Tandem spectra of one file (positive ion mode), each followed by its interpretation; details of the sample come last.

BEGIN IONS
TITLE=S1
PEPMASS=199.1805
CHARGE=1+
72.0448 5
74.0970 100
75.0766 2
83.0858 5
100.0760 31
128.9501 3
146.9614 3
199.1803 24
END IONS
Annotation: Likely formula C11H22N2O ([M+H]+, ion C11H23N2O+). Likely class: Organic carbonic acids and derivatives. (p = 0.96). It comes off at 590 s.
Chance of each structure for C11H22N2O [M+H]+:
  3-cyclohexyl-1,1-diethylurea, CCN(CC)C(=O)NC1CCCCC1 (0.20)
  not listed (0.80)
Assigned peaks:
  m/z 72.0448 C3H6NO+ loss of C8H17N
  m/z 74.0970 C4H12N+ loss of C7H11NO
  m/z 83.0858 C6H11+ loss of C5H12N2O
  m/z 100.0760 C5H10NO+ loss of C6H13N
  m/z 199.1803 C11H23N2O+ precursor

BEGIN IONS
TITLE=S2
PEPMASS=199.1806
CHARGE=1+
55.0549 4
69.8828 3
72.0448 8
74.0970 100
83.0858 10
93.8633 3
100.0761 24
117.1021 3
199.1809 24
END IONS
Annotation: Likely formula C11H22N2O ([M+H]+, ion C11H23N2O+). Likely class: Organic carbonic acids and derivatives. (p = 0.96). It comes off at 607 s.
Chance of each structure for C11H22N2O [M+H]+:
  3-cyclohexyl-1,1-diethylurea, CCN(CC)C(=O)NC1CCCCC1 (0.20)
  not listed (0.80)
Assigned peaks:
  m/z 72.0448 C3H6NO+ loss of C8H17N
  m/z 74.0970 C4H12N+ loss of C7H11NO
  m/z 83.0858 C6H11+ loss of C5H12N2O
  m/z 100.0761 C5H10NO+ loss of C6H13N
  m/z 199.1809 C11H23N2O+ precursor

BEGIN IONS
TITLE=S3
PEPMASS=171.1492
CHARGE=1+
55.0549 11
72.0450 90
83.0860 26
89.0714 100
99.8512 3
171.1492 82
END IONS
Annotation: Likely formula C9H18N2O ([M+H]+, ion C9H19N2O+). (p = 0.91). It comes off at 625 s.
Chance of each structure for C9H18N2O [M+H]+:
  3-Cyclohexyl-1,1-dimethylurea, CN(C)C(=O)NC1CCCCC1 (0.24)
  not listed (0.76)
Assigned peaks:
  m/z 55.0549 C4H7+ loss of C5H12N2O
  m/z 72.0450 C3H6NO+ loss of C6H13N
  m/z 83.0860 C6H11+ loss of C3H8N2O
  m/z 89.0714 C3H9N2O+ loss of C6H10
  m/z 171.1492 C9H19N2O+ precursor

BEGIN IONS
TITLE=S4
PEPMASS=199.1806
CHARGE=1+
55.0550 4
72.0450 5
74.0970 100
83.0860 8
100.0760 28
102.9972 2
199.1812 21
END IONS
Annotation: Likely formula C11H22N2O ([M+H]+, ion C11H23N2O+). Likely class: Organic carbonic acids and derivatives. (p = 0.96). It comes off at 595 s.
Chance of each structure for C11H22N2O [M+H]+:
  3-cyclohexyl-1,1-diethylurea, CCN(CC)C(=O)NC1CCCCC1 (0.20)
  not listed (0.80)
Assigned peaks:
  m/z 72.0450 C3H6NO+ loss of C8H17N
  m/z 74.0970 C4H12N+ loss of C7H11NO
  m/z 83.0860 C6H11+ loss of C5H12N2O
  m/z 100.0760 C5H10NO+ loss of C6H13N
  m/z 199.1812 C11H23N2O+ precursor

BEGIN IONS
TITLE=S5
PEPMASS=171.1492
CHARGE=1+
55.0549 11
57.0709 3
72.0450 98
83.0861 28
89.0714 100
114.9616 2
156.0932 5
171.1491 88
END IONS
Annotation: Likely formula C9H18N2O ([M+H]+, ion C9H19N2O+). (p = 0.90). It comes off at 588 s.
Chance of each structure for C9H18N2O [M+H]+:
  3-Cyclohexyl-1,1-dimethylurea, CN(C)C(=O)NC1CCCCC1 (0.24)
  not listed (0.76)
Assigned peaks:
  m/z 55.0549 C4H7+ loss of C5H12N2O
  m/z 72.0450 C3H6NO+ loss of C6H13N
  m/z 83.0861 C6H11+ loss of C3H8N2O
  m/z 89.0714 C3H9N2O+ loss of C6H10
  m/z 171.1491 C9H19N2O+ precursor

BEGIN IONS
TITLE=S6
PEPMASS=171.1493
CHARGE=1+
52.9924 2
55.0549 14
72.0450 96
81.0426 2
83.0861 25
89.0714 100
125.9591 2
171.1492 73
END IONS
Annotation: Likely formula C9H18N2O ([M+H]+, ion C9H19N2O+). (p = 0.90). It comes off at 598 s.
Chance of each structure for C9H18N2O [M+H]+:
  3-Cyclohexyl-1,1-dimethylurea, CN(C)C(=O)NC1CCCCC1 (0.24)
  not listed (0.76)
Assigned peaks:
  m/z 55.0549 C4H7+ loss of C5H12N2O
  m/z 72.0450 C3H6NO+ loss of C6H13N
  m/z 83.0861 C6H11+ loss of C3H8N2O
  m/z 89.0714 C3H9N2O+ loss of C6H10
  m/z 171.1492 C9H19N2O+ precursor

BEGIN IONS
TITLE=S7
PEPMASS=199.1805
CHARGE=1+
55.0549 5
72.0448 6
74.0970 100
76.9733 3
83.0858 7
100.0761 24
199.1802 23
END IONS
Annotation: Likely formula C11H22N2O ([M+H]+, ion C11H23N2O+). Likely class: Organic carbonic acids and derivatives. (p = 0.96). It comes off at 612 s.
Chance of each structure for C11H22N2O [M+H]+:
  3-cyclohexyl-1,1-diethylurea, CCN(CC)C(=O)NC1CCCCC1 (0.20)
  not listed (0.80)
Assigned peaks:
  m/z 55.0549 C4H7+ loss of C7H16N2O
  m/z 72.0448 C3H6NO+ loss of C8H17N
  m/z 74.0970 C4H12N+ loss of C7H11NO
  m/z 83.0858 C6H11+ loss of C5H12N2O
  m/z 100.0761 C5H10NO+ loss of C6H13N
  m/z 199.1802 C11H23N2O+ precursor

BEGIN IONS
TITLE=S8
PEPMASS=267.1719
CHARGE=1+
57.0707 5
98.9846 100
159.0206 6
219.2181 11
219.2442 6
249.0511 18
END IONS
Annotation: Likely formula C12H27O4P ([M+H]+, ion C12H28O4P+). Likely class: Organic phosphoric acids and derivatives. (p = 0.95). It comes off at 594 s.
Chance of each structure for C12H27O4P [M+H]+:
  Tributyl phosphate, CCCCOP(=O)(OCCCC)OCCCC (0.47)
  Triisobutyl phosphate, CC(C)COP(=O)(OCC(C)C)OCC(C)C (0.06)
  not listed (0.47)
Assigned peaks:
  m/z 57.0707 C4H9+
  m/z 98.9846 H4O4P+ loss of C12H24

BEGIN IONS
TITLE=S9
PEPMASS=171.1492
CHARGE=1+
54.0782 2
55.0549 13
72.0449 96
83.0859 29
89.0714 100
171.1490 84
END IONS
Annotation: Likely formula C9H18N2O ([M+H]+, ion C9H19N2O+). (p = 0.91). It comes off at 619 s.
Chance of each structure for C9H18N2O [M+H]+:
  3-Cyclohexyl-1,1-dimethylurea, CN(C)C(=O)NC1CCCCC1 (0.24)
  not listed (0.76)
Assigned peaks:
  m/z 55.0549 C4H7+ loss of C5H12N2O
  m/z 72.0449 C3H6NO+ loss of C6H13N
  m/z 83.0859 C6H11+ loss of C3H8N2O
  m/z 89.0714 C3H9N2O+ loss of C6H10
  m/z 171.1490 C9H19N2O+ precursor

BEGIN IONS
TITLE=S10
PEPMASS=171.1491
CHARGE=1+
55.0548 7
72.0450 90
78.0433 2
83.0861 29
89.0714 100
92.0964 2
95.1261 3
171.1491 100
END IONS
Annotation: Likely formula C9H18N2O ([M+H]+, ion C9H19N2O+). (p = 0.90). It comes off at 609 s.
Chance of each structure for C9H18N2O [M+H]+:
  3-Cyclohexyl-1,1-dimethylurea, CN(C)C(=O)NC1CCCCC1 (0.24)
  not listed (0.76)
Assigned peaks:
  m/z 55.0548 C4H7+ loss of C5H12N2O
  m/z 72.0450 C3H6NO+ loss of C6H13N
  m/z 83.0861 C6H11+ loss of C3H8N2O
  m/z 89.0714 C3H9N2O+ loss of C6H10
  m/z 171.1491 C9H19N2O+ precursor

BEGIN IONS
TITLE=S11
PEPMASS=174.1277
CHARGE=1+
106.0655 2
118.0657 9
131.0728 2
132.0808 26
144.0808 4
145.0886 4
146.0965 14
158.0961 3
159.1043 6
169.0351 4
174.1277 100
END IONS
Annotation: [M+H]+ of C12H15N. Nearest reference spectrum 2,2,4-Trimethyl-1,2-dihydroquinoline, CC1=CC(C)(C)Nc2ccccc21; the fit is partial, so an isomer is as likely. Compound class: Organoheterocyclic compounds / Quinolines and derivatives. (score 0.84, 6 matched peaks). It comes off at 602 s.
Assigned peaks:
  m/z 118.0657 C8H8N+ loss of C4H8
  m/z 132.0808 C9H10N+ loss of C3H6
  m/z 144.0808 C10H10N+ loss of C2H6
  m/z 145.0886 C10H11N+•
  m/z 158.0961 C11H12N+ loss of CH4
  m/z 159.1043 C11H13N+•
  m/z 174.1277 C12H16N+ precursor

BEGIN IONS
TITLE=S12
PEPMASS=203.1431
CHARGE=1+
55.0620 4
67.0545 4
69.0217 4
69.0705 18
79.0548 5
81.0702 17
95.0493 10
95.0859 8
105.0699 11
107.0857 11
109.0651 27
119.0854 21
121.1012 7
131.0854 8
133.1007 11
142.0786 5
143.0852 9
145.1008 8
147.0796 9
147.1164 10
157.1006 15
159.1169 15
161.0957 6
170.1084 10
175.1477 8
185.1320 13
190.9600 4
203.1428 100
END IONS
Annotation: Ion formula C14H19O+; adduct and structure open. (p = 1.00). It comes off at 586 s.
Assigned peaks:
  m/z 67.0545 C5H7+ loss of C9H12O
  m/z 69.0705 C5H9+ loss of C9H10O
  m/z 79.0548 C6H7+ loss of C8H12O
  m/z 81.0702 C6H9+ loss of C8H10O
  m/z 95.0493 C6H7O+ loss of C8H12
  m/z 95.0859 C7H11+ loss of C7H8O
  m/z 105.0699 C8H9+ loss of C6H10O
  m/z 107.0857 C8H11+ loss of C6H8O
  m/z 109.0651 C7H9O+ loss of C7H10
  m/z 119.0854 C9H11+ loss of C5H8O
  m/z 121.1012 C9H13+ loss of C5H6O
  m/z 131.0854 C10H11+ loss of C4H8O
  m/z 133.1007 C10H13+ loss of C4H6O
  m/z 142.0786 C11H10+•
  m/z 143.0852 C11H11+ loss of C3H8O
  m/z 145.1008 C11H13+ loss of C3H6O
  m/z 147.0796 C10H11O+ loss of C4H8
  m/z 147.1164 C11H15+ loss of C3H4O
  m/z 157.1006 C12H13+ loss of C2H6O
  m/z 159.1169 C12H15+ loss of C2H4O
  m/z 161.0957 C11H13O+ loss of C3H6
  m/z 170.1084 C13H14+•
  m/z 175.1477 C13H19+ loss of CO
  m/z 185.1320 C14H17+ loss of H2O
  m/z 203.1428 C14H19O+ precursor

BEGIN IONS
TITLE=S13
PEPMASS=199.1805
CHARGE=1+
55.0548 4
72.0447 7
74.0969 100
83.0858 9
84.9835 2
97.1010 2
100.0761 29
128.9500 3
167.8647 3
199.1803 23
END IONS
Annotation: Likely formula C11H22N2O ([M+H]+, ion C11H23N2O+). Likely class: Organic carbonic acids and derivatives. (p = 0.96). It comes off at 601 s.
Chance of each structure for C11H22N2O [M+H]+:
  3-cyclohexyl-1,1-diethylurea, CCN(CC)C(=O)NC1CCCCC1 (0.20)
  not listed (0.80)
Assigned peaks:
  m/z 55.0548 C4H7+ loss of C7H16N2O
  m/z 72.0447 C3H6NO+ loss of C8H17N
  m/z 74.0969 C4H12N+ loss of C7H11NO
  m/z 83.0858 C6H11+ loss of C5H12N2O
  m/z 100.0761 C5H10NO+ loss of C6H13N
  m/z 199.1803 C11H23N2O+ precursor

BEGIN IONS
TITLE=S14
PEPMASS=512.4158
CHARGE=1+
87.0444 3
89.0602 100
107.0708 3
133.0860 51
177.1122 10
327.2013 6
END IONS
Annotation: Likely formula C26H54O8 ([M+NH4]+, ion C26H58NO8+). Likely class: Organooxygen compounds. (p = 0.96). It comes off at 622 s.
Chance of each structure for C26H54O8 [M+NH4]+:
  Dodecylheptaglycol, CCCCCCCCCCCCOCCOCCOCCOCCOCCOCCOCCO (0.30)
  CCCCCCCCCCC(C)OCCOCCOCCOCCOCCOCCOCCO (in silico) (0.05)
  not listed (0.65)
Assigned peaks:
  m/z 89.0602 C4H9O2+
  m/z 133.0860 C6H13O3+
  m/z 177.1122 C8H17O4+
  m/z 327.2013 C14H31O8+ loss of C12H27N

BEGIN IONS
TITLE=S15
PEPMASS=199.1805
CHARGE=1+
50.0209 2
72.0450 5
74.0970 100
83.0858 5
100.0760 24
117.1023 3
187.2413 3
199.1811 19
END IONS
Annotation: Likely formula C11H22N2O ([M+H]+, ion C11H23N2O+). Likely class: Organic carbonic acids and derivatives. (p = 0.96). It comes off at 623 s.
Chance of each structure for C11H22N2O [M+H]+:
  3-cyclohexyl-1,1-diethylurea, CCN(CC)C(=O)NC1CCCCC1 (0.20)
  not listed (0.80)
Assigned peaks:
  m/z 72.0450 C3H6NO+ loss of C8H17N
  m/z 74.0970 C4H12N+ loss of C7H11NO
  m/z 83.0858 C6H11+ loss of C5H12N2O
  m/z 100.0760 C5H10NO+ loss of C6H13N
  m/z 199.1811 C11H23N2O+ precursor

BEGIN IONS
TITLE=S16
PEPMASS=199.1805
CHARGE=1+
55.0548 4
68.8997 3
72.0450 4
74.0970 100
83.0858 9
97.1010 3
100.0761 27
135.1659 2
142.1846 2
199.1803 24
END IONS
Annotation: Likely formula C11H22N2O ([M+H]+, ion C11H23N2O+). Likely class: Organic carbonic acids and derivatives. (p = 0.96). It comes off at 585 s.
Chance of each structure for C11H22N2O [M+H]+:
  3-cyclohexyl-1,1-diethylurea, CCN(CC)C(=O)NC1CCCCC1 (0.20)
  not listed (0.80)
Assigned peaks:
  m/z 55.0548 C4H7+ loss of C7H16N2O
  m/z 72.0450 C3H6NO+ loss of C8H17N
  m/z 74.0970 C4H12N+ loss of C7H11NO
  m/z 83.0858 C6H11+ loss of C5H12N2O
  m/z 100.0761 C5H10NO+ loss of C6H13N
  m/z 199.1803 C11H23N2O+ precursor

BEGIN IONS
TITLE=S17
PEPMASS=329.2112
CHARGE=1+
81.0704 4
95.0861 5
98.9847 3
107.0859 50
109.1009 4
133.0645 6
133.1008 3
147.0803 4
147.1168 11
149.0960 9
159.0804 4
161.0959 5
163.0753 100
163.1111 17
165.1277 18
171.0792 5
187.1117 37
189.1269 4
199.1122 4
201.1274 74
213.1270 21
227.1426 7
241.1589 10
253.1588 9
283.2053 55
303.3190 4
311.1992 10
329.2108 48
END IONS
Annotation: Ion formula C21H29O3+; adduct and structure open. (p = 1.00). It comes off at 605 s.
Assigned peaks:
  m/z 95.0861 C7H11+
  m/z 107.0859 C8H11+
  m/z 133.0645 C9H9O+ loss of C12H20O2
  m/z 147.0803 C10H11O+ loss of C11H18O2
  m/z 147.1168 C11H15+ loss of C10H14O3
  m/z 149.0960 C10H13O+ loss of C11H16O2
  m/z 161.0959 C11H13O+ loss of C10H16O2
  m/z 163.0753 C10H11O2+ loss of C11H18O
  m/z 163.1111 C11H15O+ loss of C10H14O2
  m/z 165.1277 C11H17O+ loss of C10H12O2
  m/z 187.1117 C13H15O+ loss of C8H14O2
  m/z 189.1269 C13H17O+ loss of C8H12O2
  m/z 199.1122 C14H15O+ loss of C7H14O2
  m/z 201.1274 C14H17O+ loss of C7H12O2
  m/z 213.1270 C15H17O+ loss of C6H12O2
  m/z 227.1426 C16H19O+ loss of C5H10O2
  m/z 241.1589 C17H21O+ loss of C4H8O2
  m/z 253.1588 C18H21O+ loss of C3H8O2
  m/z 283.2053 C20H27O+ loss of CH2O2
  m/z 329.2108 C21H29O3+ precursor

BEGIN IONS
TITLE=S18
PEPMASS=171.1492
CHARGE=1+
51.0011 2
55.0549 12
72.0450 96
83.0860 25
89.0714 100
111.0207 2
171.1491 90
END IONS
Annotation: Likely formula C9H18N2O ([M+H]+, ion C9H19N2O+). (p = 0.90). It comes off at 604 s.
Chance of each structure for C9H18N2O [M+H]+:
  3-Cyclohexyl-1,1-dimethylurea, CN(C)C(=O)NC1CCCCC1 (0.24)
  not listed (0.76)
Assigned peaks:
  m/z 55.0549 C4H7+ loss of C5H12N2O
  m/z 72.0450 C3H6NO+ loss of C6H13N
  m/z 83.0860 C6H11+ loss of C3H8N2O
  m/z 89.0714 C3H9N2O+ loss of C6H10
  m/z 171.1491 C9H19N2O+ precursor

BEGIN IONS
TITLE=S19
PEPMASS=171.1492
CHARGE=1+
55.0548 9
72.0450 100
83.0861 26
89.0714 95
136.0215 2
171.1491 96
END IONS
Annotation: Likely formula C9H18N2O ([M+H]+, ion C9H19N2O+). (p = 0.91). It comes off at 614 s.
Chance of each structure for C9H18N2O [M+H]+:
  3-Cyclohexyl-1,1-dimethylurea, CN(C)C(=O)NC1CCCCC1 (0.24)
  not listed (0.76)
Assigned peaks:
  m/z 55.0548 C4H7+ loss of C5H12N2O
  m/z 72.0450 C3H6NO+ loss of C6H13N
  m/z 83.0861 C6H11+ loss of C3H8N2O
  m/z 89.0714 C3H9N2O+ loss of C6H10
  m/z 171.1491 C9H19N2O+ precursor

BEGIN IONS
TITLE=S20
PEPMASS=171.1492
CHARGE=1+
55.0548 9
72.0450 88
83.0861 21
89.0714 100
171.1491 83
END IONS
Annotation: Likely formula C9H18N2O ([M+H]+, ion C9H19N2O+). (p = 0.91). It comes off at 593 s.
Chance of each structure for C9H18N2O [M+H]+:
  3-Cyclohexyl-1,1-dimethylurea, CN(C)C(=O)NC1CCCCC1 (0.24)
  not listed (0.76)
Assigned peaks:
  m/z 55.0548 C4H7+ loss of C5H12N2O
  m/z 72.0450 C3H6NO+ loss of C6H13N
  m/z 83.0861 C6H11+ loss of C3H8N2O
  m/z 89.0714 C3H9N2O+ loss of C6H10
  m/z 171.1491 C9H19N2O+ precursor

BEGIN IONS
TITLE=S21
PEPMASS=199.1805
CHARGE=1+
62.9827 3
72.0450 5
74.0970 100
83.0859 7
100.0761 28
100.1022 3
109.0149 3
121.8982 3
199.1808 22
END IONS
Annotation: Likely formula C11H22N2O ([M+H]+, ion C11H23N2O+). Likely class: Organic carbonic acids and derivatives. (p = 0.96). It comes off at 618 s.
Chance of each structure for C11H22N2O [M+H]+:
  3-cyclohexyl-1,1-diethylurea, CCN(CC)C(=O)NC1CCCCC1 (0.20)
  not listed (0.80)
Assigned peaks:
  m/z 72.0450 C3H6NO+ loss of C8H17N
  m/z 74.0970 C4H12N+ loss of C7H11NO
  m/z 83.0859 C6H11+ loss of C5H12N2O
  m/z 100.0761 C5H10NO+ loss of C6H13N
  m/z 199.1808 C11H23N2O+ precursor

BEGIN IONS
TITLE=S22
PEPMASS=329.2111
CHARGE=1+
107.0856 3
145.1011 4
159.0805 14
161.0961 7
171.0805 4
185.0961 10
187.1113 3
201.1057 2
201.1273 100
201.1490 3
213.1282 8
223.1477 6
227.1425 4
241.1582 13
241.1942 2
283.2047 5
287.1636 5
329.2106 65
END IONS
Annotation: Ion formula C21H29O3+; adduct and structure open. Likely class: Prenol lipids. (p = 1.00). It comes off at 594 s.
Assigned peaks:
  m/z 145.1011 C11H13+ loss of C10H16O3
  m/z 159.0805 C11H11O+ loss of C10H18O2
  m/z 161.0961 C11H13O+ loss of C10H16O2
  m/z 185.0961 C13H13O+ loss of C8H16O2
  m/z 201.1273 C14H17O+ loss of C7H12O2
  m/z 213.1282 C15H17O+ loss of C6H12O2
  m/z 223.1477 C17H19+ loss of C4H10O3
  m/z 241.1582 C17H21O+ loss of C4H8O2
  m/z 287.1636 C18H23O3+ loss of C3H6
  m/z 329.2106 C21H29O3+ precursor

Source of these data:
Instrument: Q Exactive HF
Run type: blank
Project: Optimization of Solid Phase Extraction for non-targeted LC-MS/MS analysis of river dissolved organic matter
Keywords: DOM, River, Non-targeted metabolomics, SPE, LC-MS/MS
